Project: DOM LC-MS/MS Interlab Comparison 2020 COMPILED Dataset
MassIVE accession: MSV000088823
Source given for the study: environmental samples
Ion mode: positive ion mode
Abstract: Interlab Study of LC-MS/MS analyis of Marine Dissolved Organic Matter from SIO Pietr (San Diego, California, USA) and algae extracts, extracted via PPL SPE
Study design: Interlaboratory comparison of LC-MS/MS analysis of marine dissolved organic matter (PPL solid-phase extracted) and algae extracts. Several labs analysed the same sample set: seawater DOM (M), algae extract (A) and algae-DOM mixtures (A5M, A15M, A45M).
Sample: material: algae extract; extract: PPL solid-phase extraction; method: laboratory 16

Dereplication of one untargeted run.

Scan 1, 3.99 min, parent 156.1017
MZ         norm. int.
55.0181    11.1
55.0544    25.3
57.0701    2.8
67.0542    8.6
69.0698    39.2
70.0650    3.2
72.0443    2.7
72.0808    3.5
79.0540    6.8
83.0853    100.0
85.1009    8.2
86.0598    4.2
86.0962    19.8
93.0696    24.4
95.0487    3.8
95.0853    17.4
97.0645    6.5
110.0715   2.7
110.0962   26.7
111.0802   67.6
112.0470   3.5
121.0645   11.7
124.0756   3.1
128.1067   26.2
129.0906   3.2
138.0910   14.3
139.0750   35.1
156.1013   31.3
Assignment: The ion is C8H14NO2+. Confidence 1.00.
Peaks: 156.1013 precursor; 139.0750 C8H11O2+ (NH3 lost); 138.0910 C8H12NO+ (H2O lost); 128.1067 C7H14NO+ (CO lost); 121.0645 C8H9O+ (H2O + NH3 lost); 111.0802 C7H11O+ (CH3NO lost); 110.0962 C7H12N+ (CH2O2 lost); 97.0645 C6H9O+ (C2H5NO lost); 95.0853 C7H11+ (CH3NO2 lost); 93.0696 C7H9+ (CH5NO2 lost); 86.0962 C5H12N+ (C3H2O2 lost); 86.0598 C4H8NO+ (C4H6O lost); 85.1009 C6H13+ (C2HNO2 lost); 83.0853 C6H11+ (C2H3NO2 lost); 79.0540 C6H7+ (C2H7NO2 lost); 69.0698 C5H9+ (C3H5NO2 lost); 67.0542 C5H7+ (C3H7NO2 lost); 55.0544 C4H7+; 55.0181 C3H3O+

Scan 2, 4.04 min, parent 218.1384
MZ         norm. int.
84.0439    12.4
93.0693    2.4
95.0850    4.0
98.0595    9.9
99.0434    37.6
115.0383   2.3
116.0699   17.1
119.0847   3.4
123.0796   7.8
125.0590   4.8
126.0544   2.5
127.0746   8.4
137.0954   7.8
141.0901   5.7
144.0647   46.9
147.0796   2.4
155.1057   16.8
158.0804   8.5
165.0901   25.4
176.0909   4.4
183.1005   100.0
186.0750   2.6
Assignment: The ion is C10H20NO4+. Confidence 1.00.
Peaks: 183.1005 C10H15O3+ (H2O + NH3 lost); 176.0909 C7H14NO4+ (C3H6 lost); 165.0901 C10H13O2+ (2 H2O + NH3 lost); 158.0804 C7H12NO3+ (C3H8O lost); 155.1057 C9H15O2+ (CH5NO2 lost); 141.0901 C8H13O2+ (C2H7NO2 lost); 137.0954 C9H13O+ (CH7NO3 lost); 127.0746 C7H11O2+ (C3H9NO2 lost); 125.0590 C7H9O2+ (C3H11NO2 lost); 123.0796 C8H11O+ (C2H9NO3 lost); 99.0434 C5H7O2+; 95.0850 C7H11+

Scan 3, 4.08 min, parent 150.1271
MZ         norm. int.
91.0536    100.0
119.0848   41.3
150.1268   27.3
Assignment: The ion is C10H16N+. Likely class: Benzene and substituted derivatives. Confidence 1.00.
Peaks: 150.1268 precursor; 119.0848 C9H11+ (CH5N lost); 91.0536 C7H7+ (C3H9N lost)

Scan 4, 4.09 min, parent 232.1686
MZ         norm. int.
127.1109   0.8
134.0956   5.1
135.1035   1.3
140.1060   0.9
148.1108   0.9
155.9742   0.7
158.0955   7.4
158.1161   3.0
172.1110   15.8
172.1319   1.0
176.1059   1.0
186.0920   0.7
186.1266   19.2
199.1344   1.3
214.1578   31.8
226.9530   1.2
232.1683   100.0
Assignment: C15H22NO+; most likely C15H21NO as [M+H]+. No structure assigned. Confidence 0.91.
Peaks: 232.1683 precursor; 214.1578 C15H20N+ (H2O lost); 186.1266 C13H16N+ (C2H6O lost); 172.1110 C12H14N+ (C3H8O lost); 158.0955 C11H12N+ (C4H10O lost); 134.0956 C9H12N+ (C6H10O lost)

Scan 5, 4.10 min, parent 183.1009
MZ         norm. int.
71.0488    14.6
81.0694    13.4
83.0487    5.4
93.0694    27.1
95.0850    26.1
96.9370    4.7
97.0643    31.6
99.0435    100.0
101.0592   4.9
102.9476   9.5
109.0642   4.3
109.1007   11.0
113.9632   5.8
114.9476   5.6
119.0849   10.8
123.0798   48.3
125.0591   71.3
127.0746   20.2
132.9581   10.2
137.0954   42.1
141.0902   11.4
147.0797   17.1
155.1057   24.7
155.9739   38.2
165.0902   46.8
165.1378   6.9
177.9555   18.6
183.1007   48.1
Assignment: The ion is C10H15O3+. Possibly formed in the source. Confidence 1.00. Co-elutes with 2, which gives this ion as a fragment: possibly formed in the source.
Peaks: 183.1007 precursor; 165.0902 C10H13O2+ (H2O lost); 155.1057 C9H15O2+ (CO lost); 147.0797 C10H11O+ (2 H2O lost); 141.0902 C8H13O2+ (C2H2O lost); 137.0954 C9H13O+ (CH2O2 lost); 127.0746 C7H11O2+ (C3H4O lost); 125.0591 C7H9O2+ (C3H6O lost); 123.0798 C8H11O+ (C2H4O2 lost); 119.0849 C9H11+ (CH2O2 + H2O lost); 109.1007 C8H13+ (C2H2O3 lost); 109.0642 C7H9O+ (C3H6O2 lost); 101.0592 C5H9O2+ (C5H6O lost); 99.0435 C5H7O2+ (C5H8O lost); 97.0643 C6H9O+ (C4H6O2 lost); 95.0850 C7H11+ (C3H4O3 lost); 93.0694 C7H9+ (C3H6O3 lost); 83.0487 C5H7O+; 81.0694 C6H9+; 71.0488 C4H7O+

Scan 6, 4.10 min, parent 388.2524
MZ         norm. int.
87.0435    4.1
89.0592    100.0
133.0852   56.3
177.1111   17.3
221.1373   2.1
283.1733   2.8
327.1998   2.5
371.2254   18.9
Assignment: [M+NH4]+ of C16H34O9: Octaethylene glycol, OCCOCCOCCOCCOCCOCCOCCOCCO. Likely class: Organooxygen compounds. Confidence 0.91.
Ranked candidates for C16H34O9 [M+NH4]+: Octaethylene glycol, OCCOCCOCCOCCOCCOCCOCCOCCO, p=0.91; something else, p=0.09
Peaks: 371.2254 C16H35O9+ (NH3 lost); 177.1111 C8H17O4+ (piece *CCOCCOCCOCCO); 133.0852 C6H13O3+ (piece *CCOCCOCCO); 89.0592 C4H9O2+ (piece *CCOCCO); 87.0435 C4H7O2+

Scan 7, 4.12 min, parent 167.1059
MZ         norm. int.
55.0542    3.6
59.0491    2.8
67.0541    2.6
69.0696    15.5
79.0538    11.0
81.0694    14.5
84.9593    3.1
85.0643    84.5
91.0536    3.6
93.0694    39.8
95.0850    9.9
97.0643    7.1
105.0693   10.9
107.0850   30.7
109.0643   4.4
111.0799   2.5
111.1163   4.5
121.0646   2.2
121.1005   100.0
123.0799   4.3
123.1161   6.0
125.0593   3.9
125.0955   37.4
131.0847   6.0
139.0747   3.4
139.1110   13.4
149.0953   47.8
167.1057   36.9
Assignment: C10H15O2+; most likely C10H14O2 as [M+H]+. No structure assigned. Confidence 0.81.
Peaks: 167.1057 precursor; 149.0953 C10H13O+ (H2O lost); 139.1110 C9H15O+ (CO lost); 131.0847 C10H11+ (2 H2O lost); 125.0955 C8H13O+ (C2H2O lost); 123.1161 C9H15+ (CO2 lost); 123.0799 C8H11O+ (C2H4O lost); 121.1005 C9H13+ (CH2O2 lost); 111.1163 C8H15+ (C2O2 lost); 109.0643 C7H9O+ (C3H6O lost); 107.0850 C8H11+ (C2H4O2 lost); 105.0693 C8H9+ (C2H6O2 lost); 97.0643 C6H9O+ (C4H6O lost); 95.0850 C7H11+ (C3H4O2 lost); 93.0694 C7H9+ (C3H6O2 lost); 85.0643 C5H9O+ (C5H6O lost); 81.0694 C6H9+ (C4H6O2 lost); 79.0538 C6H7+ (C4H8O2 lost); 69.0696 C5H9+ (C5H6O2 lost)

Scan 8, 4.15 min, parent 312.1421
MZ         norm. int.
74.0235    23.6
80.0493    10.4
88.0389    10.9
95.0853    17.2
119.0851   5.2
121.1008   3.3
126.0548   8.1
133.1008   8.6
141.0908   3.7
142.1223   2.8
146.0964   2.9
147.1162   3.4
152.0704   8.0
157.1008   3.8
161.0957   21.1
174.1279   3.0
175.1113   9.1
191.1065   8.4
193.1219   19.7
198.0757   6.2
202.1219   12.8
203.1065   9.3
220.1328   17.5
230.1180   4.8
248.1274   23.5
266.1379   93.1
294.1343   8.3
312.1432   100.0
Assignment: [M+H]+ of 3-Pyrrolidineacetic acid, 2-carboxy-4-[(1Z,3E,5R)-5-carboxy-1-methyl-1,3-hexadien-1-yl]-, (2S,3S,4S)- (C15H21NO6); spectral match. CC(=CC=CC(C)C(=O)O)C1CNC(C(=O)O)C1CC(=O)O. Compound class: Organic acids and derivatives > Carboxylic acids and derivatives.
Peaks: 312.1432 precursor; 266.1379 C14H20NO4+ (CH2O2 lost); 248.1274 C14H18NO3+ (CH2O2 + H2O lost); 220.1328 C13H18NO2+ (C2H4O4 lost); 203.1065 C13H15O2+; 202.1219 C13H16NO+; 198.0757 C9H12NO4+; 193.1219 C12H17O2+; 191.1065 C12H15O2+; 175.1113 C12H15O+; 174.1279 C12H16N+; 161.0957 C11H13O+; 157.1008 C12H13+; 152.0704 C8H10NO2+; 147.1162 C11H15+; 133.1008 C10H13+; 126.0548 C6H8NO2+; 119.0851 C9H11+; 95.0853 C7H11+; 88.0389 C3H6NO2+; 80.0493 C5H6N+; 74.0235 C2H4NO2+

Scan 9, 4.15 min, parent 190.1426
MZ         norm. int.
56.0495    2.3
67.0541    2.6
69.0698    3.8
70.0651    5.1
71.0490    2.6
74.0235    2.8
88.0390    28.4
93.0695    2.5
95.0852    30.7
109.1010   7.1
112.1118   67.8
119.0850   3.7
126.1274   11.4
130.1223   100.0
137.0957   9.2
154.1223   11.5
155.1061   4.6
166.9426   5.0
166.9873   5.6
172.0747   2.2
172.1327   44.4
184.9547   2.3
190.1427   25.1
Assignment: The ion is C9H20NO3+. Likely class: Carboxylic acids and derivatives. Confidence 1.00.
Peaks: 190.1427 precursor; 172.1327 C9H18NO2+ (H2O lost); 155.1061 C9H15O2+ (H2O + NH3 lost); 154.1223 C9H16NO+ (2 H2O lost); 137.0957 C9H13O+ (2 H2O + NH3 lost); 130.1223 C7H16NO+ (C2H4O2 lost); 126.1274 C8H16N+ (CH2O2 + H2O lost); 112.1118 C7H14N+ (C2H6O3 lost); 109.1010 C8H13+ (CH7NO3 lost); 95.0852 C7H11+ (C2H9NO3 lost); 88.0390 C3H6NO2+; 70.0651 C4H8N+

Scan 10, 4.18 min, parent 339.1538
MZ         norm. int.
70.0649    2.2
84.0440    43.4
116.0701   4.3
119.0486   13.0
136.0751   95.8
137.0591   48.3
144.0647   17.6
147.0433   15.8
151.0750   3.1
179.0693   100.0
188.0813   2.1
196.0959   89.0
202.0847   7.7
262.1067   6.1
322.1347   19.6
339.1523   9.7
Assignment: C16H23N2O6+; most likely C16H22N2O6 as [M+H]+. No structure assigned. Likely class: Carboxylic acids and derivatives. Confidence 1.00.
Ranked candidates for C16H22N2O6 [M+H]+: COC(=O)C(N)CCC(=O)NC(Cc1ccc(O)cc1)C(=O)OC, p=0.56; something else, p=0.44
Peaks: 339.1523 precursor; 262.1067 C14H16NO4+ (C2H7NO2 lost); 202.0847 C12H12NO2+; 196.0959 C10H14NO3+; 179.0693 C10H11O3+; 147.0433 C9H7O2+; 144.0647 C6H10NO3+; 137.0591 C8H9O2+; 136.0751 C8H10NO+; 119.0486 C8H7O+; 116.0701 C5H10NO2+; 84.0440 C4H6NO+

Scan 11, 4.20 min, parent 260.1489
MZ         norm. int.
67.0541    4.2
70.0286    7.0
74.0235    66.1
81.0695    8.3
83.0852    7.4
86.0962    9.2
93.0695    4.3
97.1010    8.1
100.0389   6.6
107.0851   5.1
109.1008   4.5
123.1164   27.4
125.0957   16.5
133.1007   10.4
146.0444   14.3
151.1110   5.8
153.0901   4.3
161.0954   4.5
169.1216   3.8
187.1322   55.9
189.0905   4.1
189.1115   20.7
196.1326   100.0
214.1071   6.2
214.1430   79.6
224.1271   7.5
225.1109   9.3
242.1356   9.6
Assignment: C12H22NO5+; most likely C12H21NO5 as [M+H]+. No structure assigned. Confidence 0.96.
Peaks: 225.1109 C12H17O4+ (H2O + NH3 lost); 224.1271 C12H18NO3+ (2 H2O lost); 214.1430 C11H20NO3+ (CH2O2 lost); 214.1071 C10H16NO4+ (C2H6O lost); 196.1326 C11H18NO2+ (CH2O2 + H2O lost); 189.1115 C9H17O4+ (C3H5NO lost); 189.0905 C12H13O2+ (H9NO3 lost); 187.1322 C10H19O3+ (C2H3NO2 lost); 161.0954 C11H13O+ (CH9NO4 lost); 153.0901 C9H13O2+; 151.1110 C10H15O+; 146.0444 C5H8NO4+; 133.1007 C10H13+; 125.0957 C8H13O+; 123.1164 C9H15+; 109.1008 C8H13+; 107.0851 C8H11+; 100.0389 C4H6NO2+; 97.1010 C7H13+; 93.0695 C7H9+; 86.0962 C5H12N+; 83.0852 C6H11+; 81.0695 C6H9+; 74.0235 C2H4NO2+; 70.0286 C3H4NO+; 67.0541 C5H7+

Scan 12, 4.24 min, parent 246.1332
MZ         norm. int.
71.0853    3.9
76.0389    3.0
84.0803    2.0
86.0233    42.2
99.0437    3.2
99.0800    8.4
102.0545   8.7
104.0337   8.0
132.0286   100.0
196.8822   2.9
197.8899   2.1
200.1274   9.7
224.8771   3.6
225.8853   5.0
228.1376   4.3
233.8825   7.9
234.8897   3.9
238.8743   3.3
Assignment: C11H20NO5+; most likely C11H19NO5 as [M+H]+. No structure assigned. Likely class: Carboxylic acids and derivatives. Confidence 0.96.
Ranked candidates for C11H19NO5 [M+H]+: CCCCCC(=O)CC(NCC(=O)O)C(=O)O (in silico), p=0.20; something else, p=0.80
Peaks: 200.1274 C10H18NO3+ (CH2O2 lost); 132.0286 C4H6NO4+; 104.0337 C3H6NO3+; 102.0545 C4H8NO2+; 99.0800 C6H11O+; 86.0233 C3H4NO2+

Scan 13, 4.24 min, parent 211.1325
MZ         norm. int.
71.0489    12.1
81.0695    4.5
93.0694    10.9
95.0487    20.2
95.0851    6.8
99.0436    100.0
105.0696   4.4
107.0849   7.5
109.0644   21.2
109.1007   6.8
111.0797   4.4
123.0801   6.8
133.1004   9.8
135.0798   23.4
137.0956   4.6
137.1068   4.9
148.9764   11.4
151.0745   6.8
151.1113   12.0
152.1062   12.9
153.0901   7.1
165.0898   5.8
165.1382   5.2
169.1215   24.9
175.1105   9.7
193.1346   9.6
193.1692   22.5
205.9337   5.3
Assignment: The ion is C12H19O3+. Confidence 1.00.
Peaks: 175.1105 C12H15O+ (2 H2O lost); 169.1215 C10H17O2+ (C2H2O lost); 165.0898 C10H13O2+ (C2H6O lost); 153.0901 C9H13O2+ (C3H6O lost); 151.1113 C10H15O+ (C2H4O2 lost); 151.0745 C9H11O2+ (C3H8O lost); 137.0956 C9H13O+ (C3H6O2 lost); 135.0798 C9H11O+ (C3H8O2 lost); 133.1004 C10H13+ (C2H6O3 lost); 123.0801 C8H11O+ (C4H8O2 lost); 111.0797 C7H11O+; 109.1007 C8H13+; 109.0644 C7H9O+; 107.0849 C8H11+; 105.0696 C8H9+; 99.0436 C5H7O2+; 95.0851 C7H11+; 95.0487 C6H7O+; 93.0694 C7H9+; 81.0695 C6H9+; 71.0489 C4H7O+

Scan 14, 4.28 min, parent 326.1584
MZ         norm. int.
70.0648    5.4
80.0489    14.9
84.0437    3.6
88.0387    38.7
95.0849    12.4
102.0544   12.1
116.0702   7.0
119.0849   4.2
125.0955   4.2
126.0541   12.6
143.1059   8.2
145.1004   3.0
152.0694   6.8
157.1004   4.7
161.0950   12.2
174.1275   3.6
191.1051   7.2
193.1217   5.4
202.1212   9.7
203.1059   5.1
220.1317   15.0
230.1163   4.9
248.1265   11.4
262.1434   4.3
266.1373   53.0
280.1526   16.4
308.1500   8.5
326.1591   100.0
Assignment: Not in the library, but it fragments like 3-Pyrrolidineacetic acid, 2-carboxy-4-[(1Z,3E,5R)-5-carboxy-1-methyl-1,3-hexadien-1-yl]-, (2S,3S,4S)- (CC(=CC=CC(C)C(=O)O)C1CNC(C(=O)O)C1CC(=O)O) offset by +14.0157 = +CH2. That gives C16H23NO6 ([M+H]+). The formula is firmer than the structure.
Peaks: 326.1591 precursor; 280.1526 C15H22NO4+ (CH2O2 lost); 266.1373 C14H20NO4+ (C2H4O2 lost); 262.1434 C15H20NO3+ (CH2O2 + H2O lost); 248.1265 C14H18NO3+ (C2H6O3 lost); 230.1163 C14H16NO2+ (C2H8O4 lost); 220.1317 C13H18NO2+; 203.1059 C13H15O2+; 202.1212 C13H16NO+; 193.1217 C12H17O2+; 191.1051 C12H15O2+; 174.1275 C12H16N+; 161.0950 C11H13O+; 157.1004 C12H13+; 152.0694 C8H10NO2+; 145.1004 C11H13+; 126.0541 C6H8NO2+; 119.0849 C9H11+; 102.0544 C4H8NO2+; 95.0849 C7H11+; 88.0387 C3H6NO2+; 80.0489 C5H6N+

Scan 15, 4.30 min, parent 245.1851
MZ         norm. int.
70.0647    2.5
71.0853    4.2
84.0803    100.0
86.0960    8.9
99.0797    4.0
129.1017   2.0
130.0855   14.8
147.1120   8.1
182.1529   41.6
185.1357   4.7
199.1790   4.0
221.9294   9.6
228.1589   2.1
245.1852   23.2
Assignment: C12H25N2O3+; most likely C12H24N2O3 as [M+H]+. No structure assigned. Likely class: Carboxylic acids and derivatives. Confidence 0.96.
Ranked candidates for C12H24N2O3 [M+H]+: 2-amino-6-(hexanoylamino)hexanoic acid, CCCCCC(=O)NCCCCC(N)C(=O)O, p=0.19; 6-amino-2-(hexanoylamino)hexanoic acid, CCCCCC(=O)NC(CCCCN)C(=O)O, p=0.14; something else, p=0.67
Peaks: 245.1852 precursor; 199.1790 C11H23N2O+ (CH2O2 lost); 182.1529 C11H20NO+ (CH5NO2 lost); 147.1120 C6H15N2O2+ (C6H10O lost); 130.0855 C6H12NO2+; 99.0797 C6H11O+; 86.0960 C5H12N+; 84.0803 C5H10N+; 71.0853 C5H11+

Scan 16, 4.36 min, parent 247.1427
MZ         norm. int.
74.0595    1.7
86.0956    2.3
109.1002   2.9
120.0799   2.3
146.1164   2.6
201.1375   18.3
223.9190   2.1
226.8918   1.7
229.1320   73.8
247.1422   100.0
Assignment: The ion is C14H19N2O2+. Confidence 1.00.
Peaks: 247.1422 precursor; 229.1320 C14H17N2O+ (H2O lost); 201.1375 C13H17N2+ (CH2O2 lost)

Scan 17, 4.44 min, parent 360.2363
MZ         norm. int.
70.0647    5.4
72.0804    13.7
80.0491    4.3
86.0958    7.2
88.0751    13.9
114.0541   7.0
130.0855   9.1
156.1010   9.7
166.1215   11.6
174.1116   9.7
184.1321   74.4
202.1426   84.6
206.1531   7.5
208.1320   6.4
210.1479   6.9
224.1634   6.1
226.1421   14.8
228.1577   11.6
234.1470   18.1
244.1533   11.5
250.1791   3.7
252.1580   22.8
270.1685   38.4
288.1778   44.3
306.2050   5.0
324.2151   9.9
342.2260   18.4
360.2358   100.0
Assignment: C18H34NO6+; most likely C18H33NO6 as [M+H]+. No structure assigned. Confidence 0.92.
Peaks: 360.2358 precursor; 342.2260 C18H32NO5+ (H2O lost); 324.2151 C18H30NO4+ (2 H2O lost); 306.2050 C18H28NO3+ (3 H2O lost); 270.1685 C14H24NO4+ (C4H10O2 lost); 250.1791 C15H24NO2+; 244.1533 C12H22NO4+; 224.1634 C13H22NO2+; 210.1479 C12H20NO2+; 202.1426 C10H20NO3+; 184.1321 C10H18NO2+; 174.1116 C8H16NO3+; 166.1215 C10H16NO+; 156.1010 C8H14NO2+; 130.0855 C6H12NO2+; 114.0541 C5H8NO2+; 88.0751 C4H10NO+; 86.0958 C5H12N+; 80.0491 C5H6N+; 72.0804 C4H10N+; 70.0647 C4H8N+

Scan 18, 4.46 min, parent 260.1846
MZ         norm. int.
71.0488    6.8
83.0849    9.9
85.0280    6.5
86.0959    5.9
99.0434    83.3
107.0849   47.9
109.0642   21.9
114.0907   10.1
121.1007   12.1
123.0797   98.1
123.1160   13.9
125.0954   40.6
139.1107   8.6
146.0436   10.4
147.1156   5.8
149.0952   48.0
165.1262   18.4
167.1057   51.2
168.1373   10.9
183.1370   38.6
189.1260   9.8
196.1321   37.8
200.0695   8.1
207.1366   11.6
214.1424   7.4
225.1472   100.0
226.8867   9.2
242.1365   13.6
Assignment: The ion is C13H26NO4+. Confidence 0.99.
Peaks: 225.1472 C13H21O3+ (H2O + NH3 lost); 214.1424 C11H20NO3+ (C2H6O lost); 207.1366 C13H19O2+ (2 H2O + NH3 lost); 196.1321 C11H18NO2+ (C2H8O2 lost); 189.1260 C13H17O+ (H9NO3 lost); 183.1370 C11H19O2+ (C2H7NO2 lost); 168.1373 C10H18NO+ (C3H8O3 lost); 167.1057 C10H15O2+ (C3H11NO2 lost); 165.1262 C11H17O+ (C2H9NO3 lost); 149.0952 C10H13O+; 147.1156 C11H15+; 139.1107 C9H15O+; 125.0954 C8H13O+; 123.1160 C9H15+; 123.0797 C8H11O+; 121.1007 C9H13+; 109.0642 C7H9O+; 107.0849 C8H11+; 99.0434 C5H7O2+; 85.0280 C4H5O2+; 83.0849 C6H11+; 71.0488 C4H7O+

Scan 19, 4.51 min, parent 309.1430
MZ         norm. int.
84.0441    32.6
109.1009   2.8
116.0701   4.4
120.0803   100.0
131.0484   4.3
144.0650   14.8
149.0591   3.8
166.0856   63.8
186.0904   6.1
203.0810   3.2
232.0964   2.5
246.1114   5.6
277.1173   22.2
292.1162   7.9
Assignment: C15H21N2O5+; most likely C15H20N2O5 as [M+H]+. No structure assigned. Likely class: Carboxylic acids and derivatives. Confidence 0.98.
Ranked candidates for C15H20N2O5 [M+H]+: COC(=O)C(N)CCC(=O)NC(Cc1ccccc1)C(=O)O (in silico), p=0.16; something else, p=0.84
Peaks: 292.1162 C15H18NO5+ (NH3 lost); 277.1173 C14H17N2O4+ (CH4O lost); 246.1114 C14H16NO3+ (CH5NO2 lost); 186.0904 C12H12NO+; 166.0856 C9H12NO2+; 144.0650 C6H10NO3+; 131.0484 C9H7O+; 120.0803 C8H10N+; 116.0701 C5H10NO2+; 84.0441 C4H6NO+

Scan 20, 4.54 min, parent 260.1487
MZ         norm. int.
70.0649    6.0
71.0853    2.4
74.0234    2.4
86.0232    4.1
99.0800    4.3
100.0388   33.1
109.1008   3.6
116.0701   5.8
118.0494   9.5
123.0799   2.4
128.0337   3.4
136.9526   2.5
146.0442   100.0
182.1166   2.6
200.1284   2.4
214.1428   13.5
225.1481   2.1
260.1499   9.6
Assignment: C12H22NO5+; most likely C12H21NO5 as [M+H]+. No structure assigned. Likely class: Carboxylic acids and derivatives. Confidence 0.97.
Ranked candidates for C12H21NO5 [M+H]+: CCCCCC(=O)CC(NC(C)C(=O)O)C(=O)O (in silico), p=0.20; something else, p=0.80
Peaks: 260.1499 precursor; 214.1428 C11H20NO3+ (CH2O2 lost); 146.0442 C5H8NO4+; 118.0494 C4H8NO3+; 116.0701 C5H10NO2+; 100.0388 C4H6NO2+; 99.0800 C6H11O+; 86.0232 C3H4NO2+; 70.0649 C4H8N+

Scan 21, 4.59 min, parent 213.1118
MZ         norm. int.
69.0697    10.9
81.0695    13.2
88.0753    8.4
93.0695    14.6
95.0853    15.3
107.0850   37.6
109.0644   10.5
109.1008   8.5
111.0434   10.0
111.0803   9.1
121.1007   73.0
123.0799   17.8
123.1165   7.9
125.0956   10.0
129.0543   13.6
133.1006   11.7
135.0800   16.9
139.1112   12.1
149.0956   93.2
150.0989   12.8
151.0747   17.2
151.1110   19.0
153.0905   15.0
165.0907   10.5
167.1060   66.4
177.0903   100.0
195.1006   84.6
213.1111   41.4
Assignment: C11H17O4+; most likely C11H16O4 as [M+H]+. No structure assigned. Confidence 0.89.
Peaks: 213.1111 precursor; 195.1006 C11H15O3+ (H2O lost); 177.0903 C11H13O2+ (2 H2O lost); 167.1060 C10H15O2+ (CH2O2 lost); 165.0907 C10H13O2+ (CH4O2 lost); 153.0905 C9H13O2+ (C2H4O2 lost); 151.1110 C10H15O+ (CH2O3 lost); 151.0747 C9H11O2+ (C2H6O2 lost); 149.0956 C10H13O+ (CH2O2 + H2O lost); 139.1112 C9H15O+ (C2H2O3 lost); 135.0800 C9H11O+ (C2H6O3 lost); 133.1006 C10H13+ (CH4O4 lost); 129.0543 C6H9O3+ (C5H8O lost); 125.0956 C8H13O+ (C3H4O3 lost); 123.1165 C9H15+ (C2H2O4 lost); 123.0799 C8H11O+ (C3H6O3 lost); 121.1007 C9H13+ (C2H4O4 lost); 111.0803 C7H11O+; 111.0434 C6H7O2+; 109.1008 C8H13+; 109.0644 C7H9O+; 107.0850 C8H11+; 95.0853 C7H11+; 93.0695 C7H9+; 81.0695 C6H9+; 69.0697 C5H9+

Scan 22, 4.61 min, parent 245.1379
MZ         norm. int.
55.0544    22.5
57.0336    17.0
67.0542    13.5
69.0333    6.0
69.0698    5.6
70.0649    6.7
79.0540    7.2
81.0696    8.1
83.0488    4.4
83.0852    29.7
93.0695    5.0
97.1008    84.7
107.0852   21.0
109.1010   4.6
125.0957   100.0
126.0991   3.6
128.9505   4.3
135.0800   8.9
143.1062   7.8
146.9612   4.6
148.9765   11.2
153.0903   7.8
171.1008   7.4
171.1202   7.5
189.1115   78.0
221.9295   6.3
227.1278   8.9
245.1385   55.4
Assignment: The ion is C12H21O5+. Confidence 1.00.
Peaks: 245.1385 precursor; 227.1278 C12H19O4+ (H2O lost); 189.1115 C9H17O4+ (C3H4O lost); 171.1008 C9H15O3+ (C3H6O2 lost); 153.0903 C9H13O2+ (C3H8O3 lost); 143.1062 C8H15O2+; 135.0800 C9H11O+; 125.0957 C8H13O+; 109.1010 C8H13+; 107.0852 C8H11+; 97.1008 C7H13+; 93.0695 C7H9+; 83.0852 C6H11+; 83.0488 C5H7O+; 81.0696 C6H9+; 79.0540 C6H7+; 69.0698 C5H9+; 69.0333 C4H5O+; 67.0542 C5H7+; 57.0336 C3H5O+; 55.0544 C4H7+
